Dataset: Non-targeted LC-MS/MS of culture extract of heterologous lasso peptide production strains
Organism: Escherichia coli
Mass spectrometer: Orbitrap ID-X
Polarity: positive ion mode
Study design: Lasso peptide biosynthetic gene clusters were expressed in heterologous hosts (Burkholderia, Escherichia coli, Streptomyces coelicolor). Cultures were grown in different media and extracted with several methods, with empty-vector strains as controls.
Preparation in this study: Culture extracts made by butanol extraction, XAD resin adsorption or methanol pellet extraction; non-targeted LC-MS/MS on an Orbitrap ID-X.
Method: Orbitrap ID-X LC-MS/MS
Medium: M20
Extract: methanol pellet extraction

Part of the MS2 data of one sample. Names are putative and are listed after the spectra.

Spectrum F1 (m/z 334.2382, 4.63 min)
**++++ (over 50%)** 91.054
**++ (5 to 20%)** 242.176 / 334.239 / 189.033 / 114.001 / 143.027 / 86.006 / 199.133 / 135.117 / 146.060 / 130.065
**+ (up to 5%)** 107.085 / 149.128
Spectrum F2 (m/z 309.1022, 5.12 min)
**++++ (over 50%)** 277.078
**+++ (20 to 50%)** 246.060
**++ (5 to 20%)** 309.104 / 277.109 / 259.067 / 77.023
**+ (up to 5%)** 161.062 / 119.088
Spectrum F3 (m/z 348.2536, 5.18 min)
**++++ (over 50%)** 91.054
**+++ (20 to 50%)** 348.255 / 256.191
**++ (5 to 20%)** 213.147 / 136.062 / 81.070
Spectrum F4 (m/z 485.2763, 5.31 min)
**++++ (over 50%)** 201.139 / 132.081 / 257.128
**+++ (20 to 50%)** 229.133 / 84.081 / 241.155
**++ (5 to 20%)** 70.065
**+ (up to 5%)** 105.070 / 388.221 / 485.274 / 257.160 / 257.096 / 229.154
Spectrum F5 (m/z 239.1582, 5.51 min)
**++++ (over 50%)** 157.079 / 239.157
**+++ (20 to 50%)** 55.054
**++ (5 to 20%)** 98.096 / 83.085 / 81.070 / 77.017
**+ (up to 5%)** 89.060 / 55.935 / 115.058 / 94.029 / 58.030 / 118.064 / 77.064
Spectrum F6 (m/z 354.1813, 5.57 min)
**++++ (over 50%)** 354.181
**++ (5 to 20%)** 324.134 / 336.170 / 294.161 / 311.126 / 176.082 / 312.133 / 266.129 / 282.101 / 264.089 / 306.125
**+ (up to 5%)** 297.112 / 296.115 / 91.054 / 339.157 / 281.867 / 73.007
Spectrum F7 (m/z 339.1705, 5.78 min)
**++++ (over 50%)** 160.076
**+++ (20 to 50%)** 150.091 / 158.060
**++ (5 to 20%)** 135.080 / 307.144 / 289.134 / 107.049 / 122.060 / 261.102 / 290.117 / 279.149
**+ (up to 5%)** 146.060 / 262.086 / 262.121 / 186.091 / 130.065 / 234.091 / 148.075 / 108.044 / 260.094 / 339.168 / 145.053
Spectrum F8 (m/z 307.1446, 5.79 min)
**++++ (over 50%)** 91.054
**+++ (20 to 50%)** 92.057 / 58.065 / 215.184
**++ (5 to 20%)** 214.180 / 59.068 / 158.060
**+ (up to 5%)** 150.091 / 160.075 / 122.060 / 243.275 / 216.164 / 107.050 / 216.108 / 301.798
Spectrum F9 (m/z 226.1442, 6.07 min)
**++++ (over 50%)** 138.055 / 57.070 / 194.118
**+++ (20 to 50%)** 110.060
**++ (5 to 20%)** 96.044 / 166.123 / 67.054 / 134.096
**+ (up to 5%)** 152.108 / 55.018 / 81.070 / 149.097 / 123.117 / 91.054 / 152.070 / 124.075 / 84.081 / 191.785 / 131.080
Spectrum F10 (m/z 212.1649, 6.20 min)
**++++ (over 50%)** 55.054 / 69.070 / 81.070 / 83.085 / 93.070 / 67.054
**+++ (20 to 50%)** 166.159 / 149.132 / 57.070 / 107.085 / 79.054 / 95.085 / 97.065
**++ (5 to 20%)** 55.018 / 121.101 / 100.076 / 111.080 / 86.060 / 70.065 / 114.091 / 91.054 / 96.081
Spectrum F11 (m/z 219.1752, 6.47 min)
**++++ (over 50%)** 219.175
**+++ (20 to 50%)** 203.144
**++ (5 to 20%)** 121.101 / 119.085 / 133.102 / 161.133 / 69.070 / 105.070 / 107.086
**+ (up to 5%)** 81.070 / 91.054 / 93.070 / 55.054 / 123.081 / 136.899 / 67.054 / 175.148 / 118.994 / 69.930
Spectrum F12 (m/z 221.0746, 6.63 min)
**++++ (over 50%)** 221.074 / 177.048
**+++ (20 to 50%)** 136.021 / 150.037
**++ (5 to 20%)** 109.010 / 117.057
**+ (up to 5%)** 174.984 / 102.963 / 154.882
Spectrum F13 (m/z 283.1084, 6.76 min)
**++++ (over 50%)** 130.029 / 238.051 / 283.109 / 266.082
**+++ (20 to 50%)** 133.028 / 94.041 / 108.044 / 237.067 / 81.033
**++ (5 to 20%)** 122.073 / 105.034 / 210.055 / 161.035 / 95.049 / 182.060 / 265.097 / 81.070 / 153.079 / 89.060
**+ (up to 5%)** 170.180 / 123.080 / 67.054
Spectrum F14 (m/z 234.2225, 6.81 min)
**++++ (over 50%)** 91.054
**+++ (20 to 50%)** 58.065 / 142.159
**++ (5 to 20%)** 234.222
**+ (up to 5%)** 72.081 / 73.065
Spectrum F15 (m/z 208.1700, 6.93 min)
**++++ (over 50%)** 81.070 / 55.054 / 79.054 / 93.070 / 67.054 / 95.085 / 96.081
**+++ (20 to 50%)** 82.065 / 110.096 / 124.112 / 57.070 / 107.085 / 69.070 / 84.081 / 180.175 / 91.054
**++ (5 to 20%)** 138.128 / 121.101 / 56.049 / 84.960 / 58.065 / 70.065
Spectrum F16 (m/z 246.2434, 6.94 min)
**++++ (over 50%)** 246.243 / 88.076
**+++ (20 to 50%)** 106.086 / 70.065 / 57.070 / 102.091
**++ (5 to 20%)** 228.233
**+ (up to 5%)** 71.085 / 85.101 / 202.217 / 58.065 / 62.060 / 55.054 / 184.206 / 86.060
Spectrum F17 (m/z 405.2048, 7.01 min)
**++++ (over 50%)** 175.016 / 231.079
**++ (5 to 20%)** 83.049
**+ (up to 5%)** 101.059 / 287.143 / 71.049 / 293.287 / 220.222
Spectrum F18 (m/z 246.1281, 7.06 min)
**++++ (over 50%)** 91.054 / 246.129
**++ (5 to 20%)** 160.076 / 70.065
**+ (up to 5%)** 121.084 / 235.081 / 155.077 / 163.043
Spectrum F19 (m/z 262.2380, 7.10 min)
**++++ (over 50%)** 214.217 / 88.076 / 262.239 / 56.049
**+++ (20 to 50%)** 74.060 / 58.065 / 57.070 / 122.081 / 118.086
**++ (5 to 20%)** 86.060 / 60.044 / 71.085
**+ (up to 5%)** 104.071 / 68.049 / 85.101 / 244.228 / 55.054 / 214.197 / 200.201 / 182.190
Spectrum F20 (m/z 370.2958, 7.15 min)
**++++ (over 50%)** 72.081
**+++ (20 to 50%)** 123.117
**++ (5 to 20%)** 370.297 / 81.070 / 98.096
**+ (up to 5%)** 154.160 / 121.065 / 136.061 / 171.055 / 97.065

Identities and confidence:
F1 (334.2382): Ion formula C20H32NO3+; adduct and structure open.
Chance of each structure for C20H32NO3 [M]+: C[N+](C)(CCCCC(=O)CCCCCC(=O)O)Cc1ccccc1 (in silico) 0.11; none of these 0.89
F2 (309.1022): Unknown.
F3 (348.2536): C21H34NO3+; most likely C21H34NO3 as [M]+. No structure assigned.
F4 (485.2763): Ion formula C26H37N4O5+; adduct and structure open.
F5 (239.1582): Main product ions: 157.079 C7H13N2S+, 98.096 C6H12N+, 55.054 C4H7+. C13H23N2S+; most likely C13H22N2S as [M+H]+. No structure assigned. Estimated probability 0.90.
F6 (354.1813): C20H24N3O3+; most likely C20H23N3O3 as [M+H]+. No structure assigned. Estimated probability 0.81.
F7 (339.1705): C20H23N2O3+; most likely C20H22N2O3 as [M+H]+. No structure assigned. Estimated probability 0.93.
F8 (307.1446): The ion is best explained as C19H19N2O2+. Co-elutes with F7, which gives this ion as a fragment: possibly formed in the source.
F9 (226.1442): C12H20NO3+; most likely C12H19NO3 as [M+H]+. No structure assigned.
F10 (212.1649): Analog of Azacyclotridecan-2-one (O=C1CCCCCCCCCCCN1); mass difference +13.9793, +O -H2. So [M+H]+ of C12H21NO2. Suggests CH2 oxidized to a carbonyl. The formula is firmer than the structure.
F11 (219.1752): Ion formula C15H23O+; adduct and structure open. Likely class: Benzene and substituted derivatives. Estimated probability 1.00.
F12 (221.0746): Main product ions: 177.048 C9H9N2S+, 150.037 C8H8NS+, 136.021 C7H6NS+, 109.010 C6H5S+. [M+H]+ of C11H12N2OS: 2-(4-Morpholinyl)benzothiazole, c1ccc2sc(N3CCOCC3)nc2c1. Estimated probability 0.92.
Chance of each structure for C11H12N2OS [M+H]+: 2-(4-Morpholinyl)benzothiazole, c1ccc2sc(N3CCOCC3)nc2c1 0.92; none of these 0.08
F13 (283.1084): C16H15N2O3+; most likely C16H14N2O3 as [M+H]+. No structure assigned.
F14 (234.2225): C16H28N+; most likely C16H27N as [M+H]+. No structure assigned. Likely class: Benzene and substituted derivatives.
F15 (208.1700): Ion formula C13H22NO+; adduct and structure open. This ion alone may not settle the call. Estimated probability 0.98.
F16 (246.2434): Assigned ions: 228.233 C14H30NO+, 71.085 C5H11+, 57.070 C4H9+. Ion formula C14H32NO2+; adduct and structure open. Estimated probability 1.00.
F17 (405.2048): No confident match or formula.
F18 (246.1281): Ion formula C18H16N+; adduct and structure open.
Chance of each structure: 1-benzyl-4-phenylpyridin-1-ium, c1ccc(C[n+]2ccc(-c3ccccc3)cc2)cc1 as [M]+ 0.13; 3-phenyl-1-quinolin-2-ylpropan-1-ol, OC(CCc1ccccc1)c1ccc2ccccc2n1 as [M+H-H2O]+ 0.04; none of these 0.83
F19 (262.2380): Ion formula C14H32NO3+; adduct and structure open. Estimated probability 0.98.
F20 (370.2958): Putatively Methyl 1,2,2,6,6-pentamethyl-4-piperidinyl sebacate (C21H39NO4, [M+H]+): COC(=O)CCCCCCCCC(=O)OC1CC(C)(C)N(C)C(C)(C)C1
